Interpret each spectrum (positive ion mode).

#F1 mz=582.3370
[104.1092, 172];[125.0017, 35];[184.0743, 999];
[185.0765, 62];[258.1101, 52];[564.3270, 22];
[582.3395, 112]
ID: Ion C31H42F2N7O2+; neutral C31H41F2N7O2, RDBE 14; structure open. RT 261 s.

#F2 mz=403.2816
[145.1033, 282];[157.1020, 278] C12H13+;[169.1040, 248];
[183.1168, 361] C14H15+;[184.0723, 294];[197.1324, 392] C15H17+;
[199.1479, 554] C15H19+;[209.1329, 460] C16H17+;[211.1486, 280] C16H19+;
[225.1642, 552] C17H21+;[227.1420, 544] C16H19O+;[235.1473, 521];
[253.1588, 444];[311.2000, 293];[317.2259, 626] C24H29+ (loss of CH10O4);
[335.2336, 999] C24H31O+ (loss of CH8O3);[353.2455, 581] C24H33O2+ (loss of CH6O2);[367.2607, 498] C25H35O2+ (loss of 2 H2O)
ID: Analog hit: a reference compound | CC(C=CC(=O)O)C1CCC2C3C(O)C(O)C4CC(O)CCC4(C)C3CCC12C | [M+H-H2O]+ | delta +14.0157 | +CH2. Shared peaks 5, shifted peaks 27. That gives C25H39O4+. Treat the relationship as a lead only. RT 318 s.

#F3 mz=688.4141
[146.9791, 69];[184.0739, 999];[185.0793, 49];
[189.1105, 57] C9H17O4+;[483.3694, 57];[503.3628, 293];
[504.3668, 88];[505.3481, 529];[506.3059, 55];
[506.3571, 179];[507.3290, 33];[627.3615, 80] C31H57NaO9P+ (loss of C2H7NO);
[628.3672, 72];[629.3377, 201] C30H55NaO10P+ (loss of C3H9N);[630.2954, 34];
[630.3412, 78];[686.4091, 33];[688.4231, 83] C33H64NNaO10P+ (precursor)
ID: Composition C33H64NNaO10P+; not identified further. Likely class: Glycerophospholipids. (p = 0.98). RT 408 s.

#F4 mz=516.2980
[104.1072, 205] C5H14NO+;[126.0246, 469];[184.0757, 999];
[199.1491, 284];[208.0655, 657] C7H14NO4S+;[209.1346, 381] C13H21S+;
[213.1652, 431];[215.1821, 235] C13H27S+;[225.1661, 210] C14H25S+;
[227.1423, 612] C16H19O+;[227.1770, 298] C17H23+;[319.2418, 450];
[337.2516, 819] C24H33O+;[339.2666, 490] C24H35O+;[462.2651, 975] C26H40NO4S+ (loss of 3 H2O);
[463.2720, 379] C23H43O7S+ (loss of C3H3N);[464.2824, 940];[465.2846, 349]
ID: Formula only (level 4): ion C26H46NO7S+; adduct uncertain. RT 290 s.

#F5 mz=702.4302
[146.9828, 61];[184.0742, 999];[185.0783, 54];
[497.3792, 25];[519.3633, 454];[520.3686, 131];
[521.3738, 26];[643.3569, 190] C31H57NaO10P+ (loss of C3H9N);[644.3627, 66];
[702.4279, 52] C34H66NNaO10P+ (precursor)
ID: Composition C34H66NNaO10P+; not identified further. Likely class: Glycerophospholipids. (p = 0.97). RT 417 s.

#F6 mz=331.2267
[105.0724, 213];[107.0893, 219];[119.0880, 252];
[145.1019, 343] C11H13+;[147.1169, 361] C11H15+;[157.1038, 347];
[159.1183, 415];[161.0943, 523] C11H13O+;[163.1141, 269];
[173.0995, 249];[175.1131, 595] C12H15O+;[184.0772, 244];
[187.1126, 251] C13H15O+;[189.1312, 249];[253.1938, 999] C19H25+ (loss of C2H6O3);
[271.2032, 896] C19H27O+ (loss of C2H4O2);[295.2052, 213] C21H27O+ (loss of 2 H2O);[331.2269, 532] C21H31O3+ (precursor)
ID: Composition C21H31O3+; not identified further. (p = 1.00). RT 219 s.
Structure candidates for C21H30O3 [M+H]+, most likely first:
- CC(=O)OC1CCC2(C)C(CCC3C4=CCC(=O)C4(C)CCC32)C1 (0.10)
- CC(=O)OC1CCC2(C)C(CCC3C4=CC(=O)CC4(C)CCC32)C1 (0.07)
- CC(=O)OC1CCC2(C)C(CCC3C4CCC(=O)C(C)=C4CC32)C1 (0.05)
- CC(=O)OC1CCC2(C)C3=CC(=O)C4(C)CCCC4C3CCC2C1 (0.04)
- something else (0.74)

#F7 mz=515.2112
[104.1104, 712];[124.9970, 38];[150.9805, 41];
[176.0645, 44];[180.8941, 65];[184.0642, 67];
[203.0425, 58] C3H12N2O6P+;[207.0582, 37];[220.9889, 55];
[221.0228, 408];[223.0243, 38];[227.0624, 43];
[240.0965, 45];[258.1103, 999];[259.1069, 121];
[280.0912, 285] C10H19NO6P+;[296.0621, 115];[351.0978, 42] C10H25O9P2+
ID: Composition C16H41N2O12P2+; not identified further. Likely class: Glycerophospholipids. (p = 0.95). RT 19 s.

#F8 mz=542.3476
[104.1095, 151];[126.0229, 339] C2H8NO3S+;[135.1205, 138];
[147.1189, 121] C8H19S+;[159.1182, 124] C12H15+;[161.1364, 205] C9H21S+;
[173.1343, 120] C10H21S+;[175.1491, 146] C13H19+;[184.0731, 999];
[189.1633, 117] C14H21+;[201.1640, 473] C15H21+;[215.1797, 333] C16H23+;
[243.2111, 133];[250.1099, 147] C10H20NO4S+;[255.2112, 128];
[381.3132, 309] C27H41O+;[506.3293, 524] C29H48NO4S+ (loss of 2 H2O);[507.3368, 181]
ID: Formula only (level 4): C29H51NO6S, [M+H]+. RT 321 s.

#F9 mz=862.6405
[337.2507, 59] C24H33O+;[369.2772, 868] C25H37O2+;[370.2808, 242];
[371.2849, 30];[387.2876, 999] C25H39O3+;[388.2912, 270];
[389.2937, 34];[405.2981, 143] C25H41O4+;[406.3024, 34];
[423.3085, 44] C25H43O5+;[440.3351, 160];[441.3386, 43];
[445.2916, 141]
ID: Composition C50H88NO10+; not identified further. This ion alone may not settle the call. (p = 0.92). RT 337 s.

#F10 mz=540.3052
[104.1096, 316];[105.1113, 33];[125.0017, 21];
[146.9833, 266] C4H4O4P+;[184.0741, 509];[185.0791, 34];
[335.1944, 25];[335.2555, 142];[336.2596, 41];
[437.2077, 34];[481.2303, 999] C23H39NaO7P+ (loss of C3H9N);[482.2342, 252];
[483.2359, 57];[540.3055, 75] C26H48NNaO7P+ (precursor)
ID: [M+Na]+ of LPC 18:3, C26H48NO7P. (p = 0.90). RT 329 s.

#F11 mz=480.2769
[126.0231, 664] C2H8NO3S+;[133.1049, 188] C7H17S+;[147.1189, 352] C8H19S+;
[157.1026, 246];[159.1182, 249] C12H15+;[184.0750, 999];
[185.1361, 352] C11H21S+;[199.1481, 348] C15H19+;[201.1632, 236] C15H21+;
[208.0650, 656] C7H14NO4S+;[209.1334, 195];[213.1645, 216] C16H21+;
[225.1661, 184] C14H25S+;[227.1488, 251];[288.1276, 203] C13H22NO4S+;
[335.2331, 280] C24H31O+;[337.2551, 509];[462.2673, 435] C26H40NO4S+ (loss of H2O)
ID: Level 4: C26H42NO5S+. RT 237 s.

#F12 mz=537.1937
[104.1100, 153];[221.0191, 999];[222.0233, 52];
[280.0910, 701] C8H20NNaO6P+;[281.0944, 80];[296.0621, 22]
ID: Composition C16H40N2NaO12P2+; not identified further. Likely class: Glycerophospholipids. (p = 0.97). RT 17 s.

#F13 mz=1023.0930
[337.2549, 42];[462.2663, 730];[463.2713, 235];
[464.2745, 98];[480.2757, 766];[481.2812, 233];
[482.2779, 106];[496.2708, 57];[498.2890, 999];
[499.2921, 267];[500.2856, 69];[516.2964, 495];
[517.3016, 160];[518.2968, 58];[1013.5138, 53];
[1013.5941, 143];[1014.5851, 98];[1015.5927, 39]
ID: No annotation. RT 254 s.

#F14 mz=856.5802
[146.9840, 950] C4H4O4P+;[184.0719, 615];[185.0728, 74];
[283.0168, 103];[513.2317, 105];[651.5374, 213];
[653.5476, 98];[655.5609, 163];[673.5146, 999];
[674.5195, 419];[675.5328, 193];[676.5322, 94];
[677.5435, 213];[797.5126, 620] C45H75NaO8P+ (loss of C3H9N);[798.5138, 268];
[799.5198, 176] C45H77NaO8P+ (loss of C3H7N);[801.5350, 209];[856.5832, 543] C48H84NNaO8P+ (precursor)
ID: Ion C48H84NNaO8P+, likely [M+Na]+ of C48H84NO8P; structure open. Likely class: Glycerophospholipids. (p = 0.90). RT 516 s.

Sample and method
Source given for the study: animalia
Instrument: maXis
Preparation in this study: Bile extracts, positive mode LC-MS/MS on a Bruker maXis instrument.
Method: positive mode LC-MS/MS, maXis
Material: bile
Data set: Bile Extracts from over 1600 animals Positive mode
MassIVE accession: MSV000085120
